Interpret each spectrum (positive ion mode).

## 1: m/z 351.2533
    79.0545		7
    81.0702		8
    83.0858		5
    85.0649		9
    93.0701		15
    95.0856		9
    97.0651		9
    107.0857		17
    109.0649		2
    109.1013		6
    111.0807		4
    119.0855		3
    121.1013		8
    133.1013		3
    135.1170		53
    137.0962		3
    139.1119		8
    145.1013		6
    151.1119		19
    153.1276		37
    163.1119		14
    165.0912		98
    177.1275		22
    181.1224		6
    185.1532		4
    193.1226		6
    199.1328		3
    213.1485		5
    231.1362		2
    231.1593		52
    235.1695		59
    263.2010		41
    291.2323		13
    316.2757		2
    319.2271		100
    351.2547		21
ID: Ion C21H35O4+, likely [M+H]+ of C21H34O4; structure open. (p = 0.88). tR 662 s.
Fragment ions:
- 79.0545: C6H7+
- 81.0702: C6H9+
- 83.0858: C6H11+
- 85.0649: C5H9O+
- 93.0701: C7H9+
- 95.0856: C7H11+
- 97.0651: C6H9O+
- 107.0857: C8H11+
- 109.1013: C8H13+
- 121.1013: C9H13+
- 135.1170: C10H15+
- 139.1119: C9H15O+
- 145.1013: C11H13+
- 151.1119: C10H15O+
- 153.1276: C10H17O+ loss of C11H18O3
- 163.1119: C11H15O+ loss of C10H20O3
- 165.0912: C10H13O2+ loss of C11H22O2
- 177.1275: C12H17O+ loss of C9H18O3
- 181.1224: C11H17O2+ loss of C10H18O2
- 193.1226: C12H17O2+ loss of C9H18O2
- 213.1485: C12H21O3+ loss of C9H14O
- 231.1593: C12H23O4+ loss of C9H12
- 235.1695: C15H23O2+ loss of C6H12O2
- 263.2010: C17H27O2+ loss of C4H8O2
- 291.2323: C19H31O2+ loss of C2H4O2
- 319.2271: C20H31O3+ loss of CH4O
- 351.2547: precursor

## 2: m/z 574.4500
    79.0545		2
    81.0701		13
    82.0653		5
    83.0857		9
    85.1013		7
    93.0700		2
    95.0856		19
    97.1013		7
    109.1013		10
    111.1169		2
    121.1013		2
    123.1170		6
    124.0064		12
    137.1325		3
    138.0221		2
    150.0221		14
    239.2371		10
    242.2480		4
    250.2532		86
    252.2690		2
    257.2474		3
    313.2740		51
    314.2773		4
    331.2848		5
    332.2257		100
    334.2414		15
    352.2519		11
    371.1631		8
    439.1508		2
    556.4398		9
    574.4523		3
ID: Composition C32H64NO5S+; not identified further. Class: Fatty Acyls. (p = 1.00). tR 781 s.
Fragment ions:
- 81.0701: C6H9+
- 82.0653: C5H8N+
- 83.0857: C6H11+
- 85.1013: C6H13+
- 95.0856: C7H11+
- 97.1013: C7H13+
- 109.1013: C8H13+
- 123.1170: C9H15+
- 124.0064: C2H6NO3S+
- 150.0221: C4H8NO3S+
- 239.2371: C16H31O+
- 242.2480: C15H32NO+
- 250.2532: C17H32N+
- 313.2740: C19H37O3+
- 331.2848: C19H39O4+
- 332.2257: C17H34NO3S+
- 334.2414: C17H36NO3S+
- 352.2519: C17H38NO4S+
- 556.4398: C32H62NO4S+ loss of H2O
- 574.4523: precursor

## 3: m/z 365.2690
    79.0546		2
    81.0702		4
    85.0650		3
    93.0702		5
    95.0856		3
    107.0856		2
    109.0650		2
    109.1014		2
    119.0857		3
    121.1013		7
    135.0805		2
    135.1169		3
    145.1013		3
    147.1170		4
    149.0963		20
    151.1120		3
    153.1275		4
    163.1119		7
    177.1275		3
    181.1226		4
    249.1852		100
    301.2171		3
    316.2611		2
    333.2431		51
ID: Composition C22H37O4+; not identified further. (p = 0.99). tR 659 s.
Fragment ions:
- 93.0702: C7H9+
- 121.1013: C9H13+
- 147.1170: C11H15+
- 149.0963: C10H13O+
- 163.1119: C11H15O+
- 249.1852: C16H25O2+ loss of C6H12O2
- 333.2431: C21H33O3+ loss of CH4O

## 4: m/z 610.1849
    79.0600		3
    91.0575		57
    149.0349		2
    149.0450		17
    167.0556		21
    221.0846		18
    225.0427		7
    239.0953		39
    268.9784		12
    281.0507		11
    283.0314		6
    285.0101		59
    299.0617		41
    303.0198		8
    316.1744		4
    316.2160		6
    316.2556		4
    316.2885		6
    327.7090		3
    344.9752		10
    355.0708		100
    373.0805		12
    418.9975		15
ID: Unassigned. tR 697 s.

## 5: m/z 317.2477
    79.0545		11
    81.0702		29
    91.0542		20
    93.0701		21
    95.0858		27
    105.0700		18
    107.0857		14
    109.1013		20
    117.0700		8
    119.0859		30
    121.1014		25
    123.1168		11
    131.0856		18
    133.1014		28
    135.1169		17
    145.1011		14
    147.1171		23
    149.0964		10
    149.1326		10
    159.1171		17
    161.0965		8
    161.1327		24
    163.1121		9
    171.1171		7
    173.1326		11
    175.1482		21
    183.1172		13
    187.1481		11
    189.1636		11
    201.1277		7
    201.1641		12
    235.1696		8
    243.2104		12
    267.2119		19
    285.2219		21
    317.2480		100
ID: Composition C21H33O2+; not identified further. (p = 1.00). tR 667 s.
Fragment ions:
- 79.0545: C6H7+
- 81.0702: C6H9+
- 91.0542: C7H7+
- 93.0701: C7H9+
- 95.0858: C7H11+
- 105.0700: C8H9+
- 107.0857: C8H11+
- 109.1013: C8H13+
- 117.0700: C9H9+
- 119.0859: C9H11+ loss of C12H22O2
- 121.1014: C9H13+ loss of C12H20O2
- 123.1168: C9H15+ loss of C12H18O2
- 131.0856: C10H11+ loss of C11H22O2
- 133.1014: C10H13+ loss of C11H20O2
- 135.1169: C10H15+ loss of C11H18O2
- 145.1011: C11H13+ loss of C10H20O2
- 147.1171: C11H15+ loss of C10H18O2
- 149.0964: C10H13O+ loss of C11H20O
- 149.1326: C11H17+ loss of C10H16O2
- 159.1171: C12H15+ loss of C9H18O2
- 161.0965: C11H13O+ loss of C10H20O
- 161.1327: C12H17+ loss of C9H16O2
- 163.1121: C11H15O+ loss of C10H18O
- 171.1171: C13H15+ loss of C8H18O2
- 173.1326: C13H17+ loss of C8H16O2
- 175.1482: C13H19+ loss of C8H14O2
- 187.1481: C14H19+ loss of C7H14O2
- 189.1636: C14H21+ loss of C7H12O2
- 201.1277: C14H17O+ loss of C7H16O
- 201.1641: C15H21+ loss of C6H12O2
- 235.1696: C15H23O2+ loss of C6H10
- 243.2104: C18H27+ loss of C3H6O2
- 267.2119: C20H27+ loss of CH6O2
- 285.2219: C20H29O+ loss of CH4O
- 317.2480: precursor

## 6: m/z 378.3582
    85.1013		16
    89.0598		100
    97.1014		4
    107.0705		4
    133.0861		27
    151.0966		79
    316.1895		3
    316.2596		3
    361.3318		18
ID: Ion C21H48NO4+, likely [M+NH4]+ of C21H44O4; structure open. Class: Organooxygen compounds. (p = 0.99). tR 682 s.
Chance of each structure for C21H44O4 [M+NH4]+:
- 2-[2-(2-pentadecoxyethoxy)ethoxy]ethanol, CCCCCCCCCCCCCCCOCCOCCOCCO: 0.62
- other: 0.38
Fragment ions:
- 85.1013: C6H13+
- 151.0966: C6H15O4+
- 361.3318: C21H45O4+ loss of NH3

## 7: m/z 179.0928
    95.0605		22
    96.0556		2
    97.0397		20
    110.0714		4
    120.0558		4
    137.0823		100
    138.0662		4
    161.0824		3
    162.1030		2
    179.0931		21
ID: Composition C8H11N4O+; not identified further. (p = 0.96). tR 744 s.
Fragment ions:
- 95.0605: C5H7N2+ loss of C3H4N2O
- 97.0397: C4H5N2O+ loss of C4H6N2
- 120.0558: C6H6N3+ loss of C2H5NO
- 137.0823: C6H9N4+ loss of C2H2O
- 138.0662: C6H8N3O+ loss of C2H3N
- 179.0931: precursor

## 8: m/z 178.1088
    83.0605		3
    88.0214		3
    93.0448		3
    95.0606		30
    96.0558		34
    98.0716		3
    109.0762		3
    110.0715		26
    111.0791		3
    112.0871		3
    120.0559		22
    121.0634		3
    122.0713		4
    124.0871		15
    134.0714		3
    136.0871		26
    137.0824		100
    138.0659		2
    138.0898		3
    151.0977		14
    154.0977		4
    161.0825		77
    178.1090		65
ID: Composition C8H12N5+; not identified further. (p = 1.00). tR 749 s.
Fragment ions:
- 95.0606: C5H7N2+ loss of C3H5N3
- 96.0558: C4H6N3+ loss of C4H6N2
- 110.0715: C5H8N3+ loss of C3H4N2
- 120.0559: C6H6N3+ loss of C2H6N2
- 124.0871: C6H10N3+ loss of C2H2N2
- 136.0871: C7H10N3+ loss of CH2N2
- 137.0824: C6H9N4+ loss of C2H3N
- 151.0977: C7H11N4+ loss of HCN
- 161.0825: C8H9N4+ loss of NH3
- 178.1090: precursor

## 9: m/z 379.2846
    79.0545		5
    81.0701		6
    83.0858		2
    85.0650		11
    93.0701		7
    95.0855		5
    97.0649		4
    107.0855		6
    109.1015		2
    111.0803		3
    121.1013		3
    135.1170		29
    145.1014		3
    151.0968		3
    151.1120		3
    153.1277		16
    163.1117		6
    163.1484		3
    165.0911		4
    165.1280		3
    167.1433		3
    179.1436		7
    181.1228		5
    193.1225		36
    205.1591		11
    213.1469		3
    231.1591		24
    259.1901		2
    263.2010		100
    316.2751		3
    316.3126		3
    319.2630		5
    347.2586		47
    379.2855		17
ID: Composition C23H39O4+; not identified further. (p = 0.96). tR 679 s.
Fragment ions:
- 79.0545: C6H7+
- 81.0701: C6H9+
- 85.0650: C5H9O+
- 93.0701: C7H9+
- 95.0855: C7H11+
- 97.0649: C6H9O+
- 107.0855: C8H11+
- 135.1170: C10H15+
- 153.1277: C10H17O+
- 163.1117: C11H15O+
- 179.1436: C12H19O+
- 181.1228: C11H17O2+ loss of C12H22O2
- 193.1225: C12H17O2+ loss of C11H22O2
- 205.1591: C14H21O+ loss of C9H18O3
- 231.1591: C12H23O4+ loss of C11H16
- 263.2010: C17H27O2+ loss of C6H12O2
- 319.2630: C21H35O2+ loss of C2H4O2
- 347.2586: C22H35O3+ loss of CH4O
- 379.2855: precursor

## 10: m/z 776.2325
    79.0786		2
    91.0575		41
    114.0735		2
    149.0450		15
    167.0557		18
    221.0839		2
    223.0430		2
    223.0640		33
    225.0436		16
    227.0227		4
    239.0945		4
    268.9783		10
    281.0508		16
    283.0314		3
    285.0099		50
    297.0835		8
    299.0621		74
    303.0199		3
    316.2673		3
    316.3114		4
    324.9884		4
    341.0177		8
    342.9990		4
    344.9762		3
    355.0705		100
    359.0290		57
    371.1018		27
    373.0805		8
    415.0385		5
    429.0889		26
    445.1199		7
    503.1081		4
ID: No confident match or formula. tR 733 s.

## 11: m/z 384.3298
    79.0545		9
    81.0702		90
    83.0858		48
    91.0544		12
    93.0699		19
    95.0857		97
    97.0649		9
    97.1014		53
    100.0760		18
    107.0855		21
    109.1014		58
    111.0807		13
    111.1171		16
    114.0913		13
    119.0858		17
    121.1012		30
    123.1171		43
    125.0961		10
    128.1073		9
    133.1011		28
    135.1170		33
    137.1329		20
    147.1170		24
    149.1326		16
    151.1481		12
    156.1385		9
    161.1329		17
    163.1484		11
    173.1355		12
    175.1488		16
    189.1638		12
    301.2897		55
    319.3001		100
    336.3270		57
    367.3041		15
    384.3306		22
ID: Ion C23H46NOS+, likely [M+H]+ of C23H45NOS; structure open. (p = 0.85). tR 701 s.
Fragment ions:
- 79.0545: C6H7+
- 81.0702: C6H9+
- 83.0858: C6H11+
- 91.0544: C7H7+
- 93.0699: C7H9+
- 95.0857: C7H11+
- 97.0649: C6H9O+
- 97.1014: C7H13+
- 100.0760: C5H10NO+
- 107.0855: C8H11+
- 109.1014: C8H13+
- 111.0807: C7H11O+
- 111.1171: C8H15+
- 114.0913: C6H12NO+
- 119.0858: C9H11+
- 121.1012: C9H13+
- 123.1171: C9H15+
- 125.0961: C8H13O+
- 128.1073: C7H14NO+
- 133.1011: C10H13+
- 135.1170: C10H15+
- 137.1329: C10H17+
- 147.1170: C11H15+
- 149.1326: C11H17+
- 151.1481: C11H19+
- 156.1385: C9H18NO+
- 161.1329: C12H17+
- 163.1484: C12H19+
- 173.1355: C10H21S+
- 175.1488: C13H19+
- 189.1638: C14H21+ loss of C9H25NOS
- 301.2897: C22H37+ loss of CH9NOS
- 319.3001: C22H39O+ loss of CH7NS
- 336.3270: C22H42NO+ loss of CH4S
- 367.3041: C23H43OS+ loss of NH3
- 384.3306: precursor

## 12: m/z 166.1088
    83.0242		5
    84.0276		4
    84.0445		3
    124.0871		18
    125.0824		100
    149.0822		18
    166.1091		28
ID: Composition C7H12N5+; not identified further. (p = 1.00). tR 770 s.
Fragment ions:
- 124.0871: C6H10N3+ loss of CH2N2
- 125.0824: C5H9N4+ loss of C2H3N
- 149.0822: C7H9N4+ loss of NH3
- 166.1091: precursor

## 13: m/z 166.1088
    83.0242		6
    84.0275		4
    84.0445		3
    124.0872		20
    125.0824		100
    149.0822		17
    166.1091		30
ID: Composition C7H12N5+; not identified further. (p = 1.00). tR 741 s.
Fragment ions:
- 124.0872: C6H10N3+ loss of CH2N2
- 125.0824: C5H9N4+ loss of C2H3N
- 149.0822: C7H9N4+ loss of NH3
- 166.1091: precursor

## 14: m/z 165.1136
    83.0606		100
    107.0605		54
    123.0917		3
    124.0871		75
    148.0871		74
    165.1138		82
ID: Composition C8H13N4+; not identified further. (p = 1.00). tR 781 s.
Fragment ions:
- 83.0606: C4H7N2+ loss of C4H6N2
- 107.0605: C6H7N2+ loss of C2H6N2
- 124.0871: C6H10N3+ loss of C2H3N
- 148.0871: C8H10N3+ loss of NH3
- 165.1138: precursor

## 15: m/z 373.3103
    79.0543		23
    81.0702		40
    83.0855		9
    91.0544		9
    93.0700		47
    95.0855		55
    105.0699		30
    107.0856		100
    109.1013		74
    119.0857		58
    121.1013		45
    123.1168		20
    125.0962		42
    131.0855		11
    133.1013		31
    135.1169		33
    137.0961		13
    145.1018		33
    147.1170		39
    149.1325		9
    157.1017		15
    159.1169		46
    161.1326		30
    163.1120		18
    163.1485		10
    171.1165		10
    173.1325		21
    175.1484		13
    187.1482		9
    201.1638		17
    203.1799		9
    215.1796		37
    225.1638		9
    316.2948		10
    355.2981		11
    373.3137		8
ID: Composition C25H41O2+; not identified further. (p = 1.00). tR 667 s.
Fragment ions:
- 79.0543: C6H7+
- 81.0702: C6H9+
- 83.0855: C6H11+
- 91.0544: C7H7+
- 93.0700: C7H9+
- 95.0855: C7H11+
- 105.0699: C8H9+
- 107.0856: C8H11+
- 109.1013: C8H13+
- 119.0857: C9H11+
- 121.1013: C9H13+
- 123.1168: C9H15+
- 125.0962: C8H13O+
- 131.0855: C10H11+
- 133.1013: C10H13+
- 135.1169: C10H15+
- 137.0961: C9H13O+
- 145.1018: C11H13+
- 147.1170: C11H15+
- 149.1325: C11H17+
- 157.1017: C12H13+
- 159.1169: C12H15+
- 161.1326: C12H17+
- 163.1120: C11H15O+
- 163.1485: C12H19+
- 171.1165: C13H15+
- 173.1325: C13H17+
- 175.1484: C13H19+ loss of C12H22O2
- 187.1482: C14H19+ loss of C11H22O2
- 201.1638: C15H21+ loss of C10H20O2
- 203.1799: C15H23+ loss of C10H18O2
- 215.1796: C16H23+ loss of C9H18O2
- 373.3137: precursor

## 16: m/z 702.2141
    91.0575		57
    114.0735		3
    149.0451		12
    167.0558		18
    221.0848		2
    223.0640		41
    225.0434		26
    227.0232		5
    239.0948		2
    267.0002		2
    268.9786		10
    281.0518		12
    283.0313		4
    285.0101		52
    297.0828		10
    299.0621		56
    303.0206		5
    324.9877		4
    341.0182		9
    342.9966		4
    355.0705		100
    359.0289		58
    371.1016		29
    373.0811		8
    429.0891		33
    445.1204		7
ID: No confident match or formula. tR 700 s.

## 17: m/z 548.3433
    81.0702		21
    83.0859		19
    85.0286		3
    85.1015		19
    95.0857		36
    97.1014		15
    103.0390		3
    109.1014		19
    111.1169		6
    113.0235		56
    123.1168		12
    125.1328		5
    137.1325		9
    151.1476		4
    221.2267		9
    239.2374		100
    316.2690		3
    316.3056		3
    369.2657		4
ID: Ion C27H50NO10+, likely [M+NH4]+ of C27H46O10; structure open. (p = 0.91). tR 673 s.
Fragment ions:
- 81.0702: C6H9+
- 83.0859: C6H11+
- 85.1015: C6H13+
- 95.0857: C7H11+
- 97.1014: C7H13+
- 109.1014: C8H13+
- 111.1169: C8H15+
- 113.0235: C5H5O3+
- 123.1168: C9H15+
- 125.1328: C9H17+
- 137.1325: C10H17+
- 151.1476: C11H19+
- 221.2267: C16H29+
- 239.2374: C16H31O+

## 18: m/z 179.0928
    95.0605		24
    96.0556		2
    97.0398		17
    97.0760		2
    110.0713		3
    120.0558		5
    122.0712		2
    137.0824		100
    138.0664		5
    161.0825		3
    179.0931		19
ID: Composition C8H11N4O+; not identified further. (p = 0.96). tR 777 s.
Fragment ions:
- 95.0605: C5H7N2+ loss of C3H4N2O
- 97.0398: C4H5N2O+ loss of C4H6N2
- 120.0558: C6H6N3+ loss of C2H5NO
- 137.0824: C6H9N4+ loss of C2H2O
- 138.0664: C6H8N3O+ loss of C2H3N
- 179.0931: precursor

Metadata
Source given for the study: Ocean Environmental Samples
Acquired on: Q Exactive
Setting: ocean, CCE P2107 cruise
Method: Q Exactive
Study: 220420 CCEP2107JA EnvMetabOrbi
Tags: Ocean
